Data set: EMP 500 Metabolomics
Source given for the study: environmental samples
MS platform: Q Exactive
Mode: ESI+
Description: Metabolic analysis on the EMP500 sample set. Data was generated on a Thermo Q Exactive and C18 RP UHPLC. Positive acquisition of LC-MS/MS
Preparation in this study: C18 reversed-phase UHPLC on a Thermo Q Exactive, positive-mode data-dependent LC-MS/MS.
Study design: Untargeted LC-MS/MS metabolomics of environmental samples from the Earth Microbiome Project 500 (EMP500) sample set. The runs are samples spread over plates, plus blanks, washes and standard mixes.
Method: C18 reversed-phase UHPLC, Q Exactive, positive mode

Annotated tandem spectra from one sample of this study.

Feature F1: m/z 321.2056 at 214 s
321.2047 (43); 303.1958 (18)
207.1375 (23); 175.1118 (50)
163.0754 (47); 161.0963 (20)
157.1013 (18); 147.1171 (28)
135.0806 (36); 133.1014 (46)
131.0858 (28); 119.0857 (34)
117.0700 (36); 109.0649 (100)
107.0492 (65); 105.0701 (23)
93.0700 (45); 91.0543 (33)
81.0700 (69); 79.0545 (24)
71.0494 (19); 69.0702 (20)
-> The ion is C19H29O4+. Estimated probability 1.00.
Peaks:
  m/z 69.0702 C5H9+
  m/z 71.0494 C4H7O+
  m/z 79.0545 C6H7+
  m/z 81.0700 C6H9+
  m/z 91.0543 C7H7+
  m/z 93.0700 C7H9+
  m/z 105.0701 C8H9+
  m/z 107.0492 C7H7O+
  m/z 109.0649 C7H9O+
  m/z 117.0700 C9H9+
  m/z 119.0857 C9H11+
  m/z 131.0858 C10H11+ (loss of C9H18O4)
  m/z 133.1014 C10H13+ (loss of C9H16O4)
  m/z 135.0806 C9H11O+ (loss of C10H18O3)
  m/z 147.1171 C11H15+ (loss of C8H14O4)
  m/z 157.1013 C12H13+ (loss of C7H16O4)
  m/z 161.0963 C11H13O+ (loss of C8H16O3)
  m/z 163.0754 C10H11O2+ (loss of C9H18O2)
  m/z 175.1118 C12H15O+ (loss of C7H14O3)
  m/z 207.1375 C13H19O2+ (loss of C6H10O2)
  m/z 303.1958 C19H27O3+ (loss of H2O)
  m/z 321.2047 C19H29O4+ precursor

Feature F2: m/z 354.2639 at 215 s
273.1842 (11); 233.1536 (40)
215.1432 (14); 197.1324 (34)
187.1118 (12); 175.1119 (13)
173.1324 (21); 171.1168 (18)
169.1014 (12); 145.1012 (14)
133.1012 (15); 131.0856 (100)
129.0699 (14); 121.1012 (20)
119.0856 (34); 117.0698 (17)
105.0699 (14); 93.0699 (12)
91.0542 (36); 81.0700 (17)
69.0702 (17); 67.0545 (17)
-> Likely formula C20H32O4 ([M+NH4]+, ion C20H36NO4+). Estimated probability 0.88.
Peaks:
  m/z 67.0545 C5H7+
  m/z 69.0702 C5H9+
  m/z 81.0700 C6H9+
  m/z 91.0542 C7H7+
  m/z 93.0699 C7H9+
  m/z 105.0699 C8H9+
  m/z 117.0698 C9H9+
  m/z 119.0856 C9H11+
  m/z 121.1012 C9H13+
  m/z 129.0699 C10H9+
  m/z 131.0856 C10H11+
  m/z 133.1012 C10H13+
  m/z 145.1012 C11H13+
  m/z 169.1014 C13H13+ (loss of C7H23NO4)
  m/z 171.1168 C13H15+ (loss of C7H21NO4)
  m/z 173.1324 C13H17+ (loss of C7H19NO4)
  m/z 175.1119 C12H15O+ (loss of C8H21NO3)
  m/z 187.1118 C13H15O+ (loss of C7H21NO3)
  m/z 273.1842 C18H25O2+ (loss of C2H11NO2)

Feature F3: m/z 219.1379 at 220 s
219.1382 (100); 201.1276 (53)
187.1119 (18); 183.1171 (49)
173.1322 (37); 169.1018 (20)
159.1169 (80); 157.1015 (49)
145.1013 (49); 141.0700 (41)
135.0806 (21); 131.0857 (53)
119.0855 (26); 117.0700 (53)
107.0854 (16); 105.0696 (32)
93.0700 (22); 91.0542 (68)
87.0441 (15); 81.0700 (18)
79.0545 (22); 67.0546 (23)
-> The ion is C14H19O2+. Estimated probability 1.00.
Peaks:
  m/z 67.0546 C5H7+ (loss of C9H12O2)
  m/z 79.0545 C6H7+ (loss of C8H12O2)
  m/z 81.0700 C6H9+ (loss of C8H10O2)
  m/z 87.0441 C4H7O2+ (loss of C10H12)
  m/z 91.0542 C7H7+ (loss of C7H12O2)
  m/z 93.0700 C7H9+ (loss of C7H10O2)
  m/z 105.0696 C8H9+ (loss of C6H10O2)
  m/z 107.0854 C8H11+ (loss of C6H8O2)
  m/z 117.0700 C9H9+ (loss of C5H10O2)
  m/z 119.0855 C9H11+ (loss of C5H8O2)
  m/z 131.0857 C10H11+ (loss of C4H8O2)
  m/z 135.0806 C9H11O+ (loss of C5H8O)
  m/z 141.0700 C11H9+ (loss of C3H10O2)
  m/z 145.1013 C11H13+ (loss of C3H6O2)
  m/z 157.1015 C12H13+ (loss of C2H6O2)
  m/z 159.1169 C12H15+ (loss of C2H4O2)
  m/z 169.1018 C13H13+ (loss of CH6O2)
  m/z 173.1322 C13H17+ (loss of CH2O2)
  m/z 183.1171 C14H15+ (loss of 2 H2O)
  m/z 187.1119 C13H15O+ (loss of CH4O)
  m/z 201.1276 C14H17O+ (loss of H2O)
  m/z 219.1382 C14H19O2+ precursor

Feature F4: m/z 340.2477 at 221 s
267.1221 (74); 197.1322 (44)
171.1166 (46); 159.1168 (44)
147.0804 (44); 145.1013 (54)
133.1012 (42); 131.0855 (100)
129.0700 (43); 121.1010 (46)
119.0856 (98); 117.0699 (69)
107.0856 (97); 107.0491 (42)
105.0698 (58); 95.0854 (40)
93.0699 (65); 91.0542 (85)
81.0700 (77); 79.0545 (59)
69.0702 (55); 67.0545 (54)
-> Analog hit: 7-hydroxy-1,4a-dimethyl-9-oxo-7-propan-2-yl-2,3,4,4b,5,6,10,10a-octahydrophenanthrene-1-carboxylic acid | CC(C)C1(O)C=C2C(=O)CC3C(C)(C(=O)O)CCCC3(C)C2CC1 | [M+NH4]+ | delta -12.0000 | -C. Formula C19H30O4, [M+NH4]+. The formula is firmer than the structure.
Peaks:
  m/z 67.0545 C5H7+
  m/z 69.0702 C5H9+
  m/z 79.0545 C6H7+
  m/z 81.0700 C6H9+
  m/z 91.0542 C7H7+
  m/z 93.0699 C7H9+
  m/z 95.0854 C7H11+
  m/z 105.0698 C8H9+
  m/z 107.0856 C8H11+
  m/z 117.0699 C9H9+
  m/z 119.0856 C9H11+
  m/z 121.1010 C9H13+
  m/z 129.0700 C10H9+
  m/z 131.0855 C10H11+
  m/z 133.1012 C10H13+
  m/z 145.1013 C11H13+ (loss of C8H21NO4)
  m/z 147.0804 C10H11O+ (loss of C9H23NO3)
  m/z 159.1168 C12H15+ (loss of C7H19NO4)
  m/z 171.1166 C13H15+ (loss of C6H19NO4)

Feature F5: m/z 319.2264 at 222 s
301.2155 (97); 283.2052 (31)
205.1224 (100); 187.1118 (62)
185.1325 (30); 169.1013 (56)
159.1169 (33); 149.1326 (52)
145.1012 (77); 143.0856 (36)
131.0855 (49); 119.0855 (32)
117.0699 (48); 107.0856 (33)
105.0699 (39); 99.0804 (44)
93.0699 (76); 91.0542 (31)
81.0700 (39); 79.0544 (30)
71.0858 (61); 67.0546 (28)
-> The ion is C20H31O3+. Estimated probability 1.00.
Peaks:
  m/z 67.0546 C5H7+
  m/z 71.0858 C5H11+
  m/z 79.0544 C6H7+
  m/z 81.0700 C6H9+
  m/z 91.0542 C7H7+
  m/z 93.0699 C7H9+
  m/z 99.0804 C6H11O+
  m/z 105.0699 C8H9+
  m/z 107.0856 C8H11+
  m/z 117.0699 C9H9+
  m/z 119.0855 C9H11+
  m/z 131.0855 C10H11+ (loss of C10H20O3)
  m/z 143.0856 C11H11+ (loss of C9H20O3)
  m/z 145.1012 C11H13+ (loss of C9H18O3)
  m/z 149.1326 C11H17+ (loss of C9H14O3)
  m/z 159.1169 C12H15+ (loss of C8H16O3)
  m/z 169.1013 C13H13+ (loss of C7H18O3)
  m/z 185.1325 C14H17+ (loss of C6H14O3)
  m/z 187.1118 C13H15O+ (loss of C7H16O2)
  m/z 205.1224 C13H17O2+ (loss of C7H14O)
  m/z 283.2052 C20H27O+ (loss of 2 H2O)
  m/z 301.2155 C20H29O2+ (loss of H2O)

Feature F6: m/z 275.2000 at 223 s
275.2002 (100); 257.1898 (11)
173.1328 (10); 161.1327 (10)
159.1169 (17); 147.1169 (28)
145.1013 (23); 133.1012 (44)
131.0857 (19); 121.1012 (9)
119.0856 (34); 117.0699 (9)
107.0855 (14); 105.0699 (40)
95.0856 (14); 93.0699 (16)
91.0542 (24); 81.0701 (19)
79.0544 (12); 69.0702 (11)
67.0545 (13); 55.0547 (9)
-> The ion is C18H27O2+. Likely class: Fatty Acyls. Estimated probability 1.00.
Peaks:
  m/z 55.0547 C4H7+
  m/z 67.0545 C5H7+
  m/z 69.0702 C5H9+
  m/z 79.0544 C6H7+ (loss of C12H20O2)
  m/z 81.0701 C6H9+ (loss of C12H18O2)
  m/z 91.0542 C7H7+ (loss of C11H20O2)
  m/z 93.0699 C7H9+ (loss of C11H18O2)
  m/z 95.0856 C7H11+ (loss of C11H16O2)
  m/z 105.0699 C8H9+ (loss of C10H18O2)
  m/z 107.0855 C8H11+ (loss of C10H16O2)
  m/z 117.0699 C9H9+ (loss of C9H18O2)
  m/z 119.0856 C9H11+ (loss of C9H16O2)
  m/z 121.1012 C9H13+ (loss of C9H14O2)
  m/z 131.0857 C10H11+ (loss of C8H16O2)
  m/z 133.1012 C10H13+ (loss of C8H14O2)
  m/z 145.1013 C11H13+ (loss of C7H14O2)
  m/z 147.1169 C11H15+ (loss of C7H12O2)
  m/z 159.1169 C12H15+ (loss of C6H12O2)
  m/z 161.1327 C12H17+ (loss of C6H10O2)
  m/z 173.1328 C13H17+ (loss of C5H10O2)
  m/z 257.1898 C18H25O+ (loss of H2O)
  m/z 275.2002 C18H27O2+ precursor

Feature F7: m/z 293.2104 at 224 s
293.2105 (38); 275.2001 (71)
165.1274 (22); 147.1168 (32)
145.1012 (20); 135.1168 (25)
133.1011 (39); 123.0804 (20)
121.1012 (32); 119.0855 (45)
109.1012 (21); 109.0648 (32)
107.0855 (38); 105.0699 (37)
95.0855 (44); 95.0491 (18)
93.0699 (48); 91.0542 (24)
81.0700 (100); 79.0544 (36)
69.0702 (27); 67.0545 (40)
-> Likely formula C18H28O3 ([M+H]+, ion C18H29O3+). Likely class: Fatty Acyls. Estimated probability 0.81.
Peaks:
  m/z 67.0545 C5H7+
  m/z 69.0702 C5H9+
  m/z 79.0544 C6H7+
  m/z 81.0700 C6H9+
  m/z 91.0542 C7H7+
  m/z 93.0699 C7H9+
  m/z 95.0491 C6H7O+ (loss of C12H22O2)
  m/z 95.0855 C7H11+ (loss of C11H18O3)
  m/z 105.0699 C8H9+ (loss of C10H20O3)
  m/z 107.0855 C8H11+ (loss of C10H18O3)
  m/z 109.0648 C7H9O+ (loss of C11H20O2)
  m/z 109.1012 C8H13+ (loss of C10H16O3)
  m/z 119.0855 C9H11+ (loss of C9H18O3)
  m/z 121.1012 C9H13+ (loss of C9H16O3)
  m/z 123.0804 C8H11O+ (loss of C10H18O2)
  m/z 133.1011 C10H13+ (loss of C8H16O3)
  m/z 135.1168 C10H15+ (loss of C8H14O3)
  m/z 145.1012 C11H13+ (loss of C7H16O3)
  m/z 147.1168 C11H15+ (loss of C7H14O3)
  m/z 165.1274 C11H17O+ (loss of C7H12O2)
  m/z 275.2001 C18H27O2+ (loss of H2O)
  m/z 293.2105 C18H29O3+ precursor

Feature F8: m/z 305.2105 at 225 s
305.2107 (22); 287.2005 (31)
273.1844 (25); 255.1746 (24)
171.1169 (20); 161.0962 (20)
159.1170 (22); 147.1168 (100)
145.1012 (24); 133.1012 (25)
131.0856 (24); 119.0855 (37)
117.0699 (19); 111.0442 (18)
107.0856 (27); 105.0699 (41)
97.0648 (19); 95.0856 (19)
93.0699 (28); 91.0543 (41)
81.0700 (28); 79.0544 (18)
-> The ion is C19H29O3+. Estimated probability 0.99.
Peaks:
  m/z 79.0544 C6H7+
  m/z 81.0700 C6H9+
  m/z 91.0543 C7H7+
  m/z 93.0699 C7H9+
  m/z 95.0856 C7H11+
  m/z 97.0648 C6H9O+
  m/z 105.0699 C8H9+
  m/z 107.0856 C8H11+ (loss of C11H18O3)
  m/z 111.0442 C6H7O2+ (loss of C13H22O)
  m/z 117.0699 C9H9+ (loss of C10H20O3)
  m/z 119.0855 C9H11+ (loss of C10H18O3)
  m/z 131.0856 C10H11+ (loss of C9H18O3)
  m/z 133.1012 C10H13+ (loss of C9H16O3)
  m/z 145.1012 C11H13+ (loss of C8H16O3)
  m/z 147.1168 C11H15+ (loss of C8H14O3)
  m/z 159.1170 C12H15+ (loss of C7H14O3)
  m/z 161.0962 C11H13O+ (loss of C8H16O2)
  m/z 171.1169 C13H15+ (loss of C6H14O3)
  m/z 255.1746 C18H23O+ (loss of CH6O2)
  m/z 273.1844 C18H25O2+ (loss of CH4O)
  m/z 287.2005 C19H27O2+ (loss of H2O)
  m/z 305.2107 C19H29O3+ precursor
